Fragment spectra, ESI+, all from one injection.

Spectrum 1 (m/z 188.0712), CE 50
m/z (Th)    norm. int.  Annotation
72.0813     21
91.0548     59          C7H7+ loss of C4H3NO2
118.0660    46          C8H8N+ loss of C3H2O2
119.0499    36          C8H7O+ loss of C3H3NO
132.0818    42          C9H10N+ loss of C2O2
132.0900    20
144.0817    21          C10H10N+ loss of CO2
146.0609    100         C9H8NO+ loss of C2H2O
160.0770    59          C10H10NO+ loss of CO
188.0722    55          C11H10NO2+ (precursor)
Interpretation: The ion is C11H10NO2+.

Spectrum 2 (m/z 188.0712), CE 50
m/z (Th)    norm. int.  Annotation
91.0549     62          C7H7+ loss of C4H3NO2
100.0764    39
118.0658    78          C8H8N+ loss of C3H2O2
119.0500    34          C8H7O+ loss of C3H3NO
132.0816    30          C9H10N+ loss of C2O2
144.0818    37          C10H10N+ loss of CO2
146.0611    100         C9H8NO+ loss of C2H2O
160.0770    71          C10H10NO+ loss of CO
160.1134    28
188.0729    74          C11H10NO2+ (precursor)
Interpretation: The ion is C11H10NO2+.

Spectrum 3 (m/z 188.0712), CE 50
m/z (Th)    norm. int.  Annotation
91.0549     49          C7H7+ loss of C4H3NO2
118.0661    60          C8H8N+ loss of C3H2O2
119.0499    24          C8H7O+ loss of C3H3NO
132.0817    32          C9H10N+ loss of C2O2
142.1237    24
144.0819    38          C10H10N+ loss of CO2
146.0610    100         C9H8NO+ loss of C2H2O
146.0972    19
160.0771    58          C10H10NO+ loss of CO
188.0721    59          C11H10NO2+ (precursor)
Interpretation: The ion is C11H10NO2+. Likely class: Indoles and derivatives.

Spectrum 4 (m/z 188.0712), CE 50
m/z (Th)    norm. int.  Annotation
72.0813     29
84.0450     44          C4H6NO+ loss of C7H4O
91.0548     57          C7H7+ loss of C4H3NO2
118.0660    73          C8H8N+ loss of C3H2O2
132.0818    34          C9H10N+ loss of C2O2
142.1602    35
144.0819    45          C10H10N+ loss of CO2
146.0610    100         C9H8NO+ loss of C2H2O
160.0769    44          C10H10NO+ loss of CO
188.0722    43          C11H10NO2+ (precursor)
Interpretation: The ion is C11H10NO2+.

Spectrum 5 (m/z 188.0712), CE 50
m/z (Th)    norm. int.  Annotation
72.0813     27
91.0548     18          C7H7+ loss of C4H3NO2
118.0660    59          C8H8N+ loss of C3H2O2
142.1240    21
144.0817    42          C10H10N+ loss of CO2
146.0610    100         C9H8NO+ loss of C2H2O
154.1949    17
160.0766    48          C10H10NO+ loss of CO
170.0616    20          C11H8NO+ loss of H2O
188.0720    45          C11H10NO2+ (precursor)
Interpretation: The ion is C11H10NO2+.

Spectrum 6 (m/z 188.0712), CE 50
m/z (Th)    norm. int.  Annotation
84.0449     25          C4H6NO+ loss of C7H4O
86.0966     20
100.0760    20
118.0660    50          C8H8N+ loss of C3H2O2
132.0815    23          C9H10N+ loss of C2O2
142.1235    24
144.0817    55          C10H10N+ loss of CO2
146.0608    100         C9H8NO+ loss of C2H2O
160.0769    20          C10H10NO+ loss of CO
188.0724    47          C11H10NO2+ (precursor)
Interpretation: The ion is C11H10NO2+.

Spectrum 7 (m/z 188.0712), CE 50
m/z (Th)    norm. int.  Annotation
100.0764    27
118.0660    56          C8H8N+ loss of C3H2O2
128.0713    21
132.0815    30          C9H10N+ loss of C2O2
144.0818    50          C10H10N+ loss of CO2
146.0613    100         C9H8NO+ loss of C2H2O
146.1057    19
154.0479    20
160.0768    26          C10H10NO+ loss of CO
188.0719    39          C11H10NO2+ (precursor)
Interpretation: The ion is C11H10NO2+.

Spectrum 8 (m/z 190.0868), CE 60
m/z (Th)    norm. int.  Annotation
55.0545     44          C4H7+ loss of C7H5NO2
91.0549     34          C7H7+ loss of C4H5NO2
105.0708    77          C8H9+ loss of C3H3NO2
106.0656    38          C7H8N+ loss of C4H4O2
120.0816    100         C8H10N+ loss of C3H2O2
130.0662    54          C9H8N+ loss of C2H4O2
134.0975    44          C9H12N+ loss of C2O2
162.0560    45          C9H8NO2+ loss of C2H4
162.0926    45          C10H12NO+ loss of CO
190.0876    48          C11H12NO2+ (precursor)
Interpretation: The ion is C11H12NO2+.
Structure candidates for C11H11NO2 [M+H]+, most likely first: [cyano-(2-methylphenyl)methyl] acetate, CC(=O)OC(C#N)c1ccccc1C, p=6%; [(S)-cyano-(4-methylphenyl)methyl] acetate, CC(=O)OC(C#N)c1ccc(C)cc1, p=4%; none of these, p=90%

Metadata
Acquired on: Thermo Orbitrap Exploris 480
Clinical group: ME/CFS patient
Material: feces
Extract: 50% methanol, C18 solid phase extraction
Sample metadata: condition: MECFS; chromatography: Reversed phase; CORTECS UPLC T3 (50 x 2.1mm, 1.6um); sample source: Fecal sample
Study: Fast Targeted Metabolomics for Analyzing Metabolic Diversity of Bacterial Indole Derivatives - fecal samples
